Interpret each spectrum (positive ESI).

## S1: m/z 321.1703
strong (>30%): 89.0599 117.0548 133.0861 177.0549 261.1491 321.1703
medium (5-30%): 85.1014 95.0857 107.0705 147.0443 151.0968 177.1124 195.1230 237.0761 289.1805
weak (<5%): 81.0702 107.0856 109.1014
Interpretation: Ion formula probably C18H25O5+. Estimated probability 0.82. Retention time: 600 s.
Peak assignments: 81.0702: C6H9+; 85.1014: C6H13+; 95.0857: C7H11+; 107.0705: C4H11O3+; 107.0856: C8H11+; 109.1014: C8H13+; 117.0548: C5H9O3+; 147.0443: C9H7O2+; 151.0968: C6H15O4+; 177.0549: C10H9O3+; 195.1230: C8H19O5+; 237.0761: C12H13O5+ (C6H12 lost); 261.1491: C16H21O3+ (C2H4O2 lost); 321.1703: C18H25O5+ (precursor)

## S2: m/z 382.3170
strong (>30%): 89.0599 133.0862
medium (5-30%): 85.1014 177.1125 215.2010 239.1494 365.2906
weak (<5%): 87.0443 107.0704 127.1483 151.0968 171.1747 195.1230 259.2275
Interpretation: Ion C19H44NO6+, likely [M+NH4]+ of C19H40O6; structure open. Likely class: Organooxygen compounds. Estimated probability 1.00. Retention time: 601 s.
Candidates for C19H40O6 [M+NH4]+, with the chance of each: 3,6,9,12,15-Pentaoxatetracosan-1-ol, CCCCCCCCCOCCOCCOCCOCCOCCO 0.30; CC(C)CCCCCCOCCOCCOCCOCCOCCO 0.05; CCCCCC(C)CCOCCOCCOCCOCCOCCO 0.03; not listed 0.62
Peak assignments: 85.1014: C6H13+; 89.0599: C4H9O2+; 151.0968: C6H15O4+; 177.1125: C8H17O4+; 239.1494: C10H23O6+; 365.2906: C19H41O6+ (NH3 lost)

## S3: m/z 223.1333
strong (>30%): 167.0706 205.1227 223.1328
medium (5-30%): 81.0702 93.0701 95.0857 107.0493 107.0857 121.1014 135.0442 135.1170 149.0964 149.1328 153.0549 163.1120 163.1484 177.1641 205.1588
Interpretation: Ion C13H19O3+, likely [M+H]+ of C13H18O3; structure open. Estimated probability 0.83. Retention time: 606 s.
Peak assignments: 81.0702: C6H9+; 93.0701: C7H9+; 95.0857: C7H11+; 107.0493: C7H7O+; 107.0857: C8H11+; 121.1014: C9H13+; 135.0442: C8H7O2+ (C5H12O lost); 135.1170: C10H15+ (C3H4O3 lost); 149.0964: C10H13O+ (C3H6O2 lost); 149.1328: C11H17+ (C2H2O3 lost); 153.0549: C8H9O3+ (C5H10 lost); 163.1120: C11H15O+ (C2H4O2 lost); 167.0706: C9H11O3+ (C4H8 lost); 205.1227: C13H17O2+ (H2O lost); 223.1328: C13H19O3+ (precursor)

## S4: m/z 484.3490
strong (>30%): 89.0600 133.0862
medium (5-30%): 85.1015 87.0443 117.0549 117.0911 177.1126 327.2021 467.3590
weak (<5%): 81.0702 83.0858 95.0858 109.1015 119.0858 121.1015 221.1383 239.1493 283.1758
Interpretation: Ion C23H50NO9+, likely [M+NH4]+ of C23H46O9; structure open. Likely class: Carboxylic acids and derivatives. Estimated probability 0.95. Retention time: 612 s.
Candidates for C23H46O9 [M+NH4]+, with the chance of each: CCCCCCCCOCCOCCOCCOCCOCCOCCOCC(=O)OC 0.09; CCCCCCCCOCCOCCOCCOCCOCCOCCOCCC(=O)O 0.04; not listed 0.87
Peak assignments: 81.0702: C6H9+; 83.0858: C6H11+; 85.1015: C6H13+; 87.0443: C4H7O2+; 89.0600: C4H9O2+; 95.0858: C7H11+; 109.1015: C8H13+; 117.0549: C5H9O3+; 117.0911: C6H13O2+; 177.1126: C8H17O4+; 239.1493: C10H23O6+; 327.2021: C14H31O8+

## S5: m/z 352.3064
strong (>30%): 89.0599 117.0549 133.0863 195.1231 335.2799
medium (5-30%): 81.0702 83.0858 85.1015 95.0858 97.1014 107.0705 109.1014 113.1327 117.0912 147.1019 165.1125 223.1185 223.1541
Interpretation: Ion C18H42NO5+, likely [M+NH4]+ of C18H38O5; structure open. Likely class: Organooxygen compounds. Estimated probability 0.96. Retention time: 618 s.
Peak assignments: 81.0702: C6H9+; 83.0858: C6H11+; 85.1015: C6H13+; 95.0858: C7H11+; 97.1014: C7H13+; 107.0705: C4H11O3+; 109.1014: C8H13+; 113.1327: C8H17+; 117.0549: C5H9O3+; 117.0912: C6H13O2+; 147.1019: C7H15O3+; 165.1125: C7H17O4+; 195.1231: C8H19O5+; 223.1541: C10H23O5+; 335.2799: C18H39O5+ (NH3 lost)

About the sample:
Source given for the study: environmental samples
Instrument: Q Exactive
Material: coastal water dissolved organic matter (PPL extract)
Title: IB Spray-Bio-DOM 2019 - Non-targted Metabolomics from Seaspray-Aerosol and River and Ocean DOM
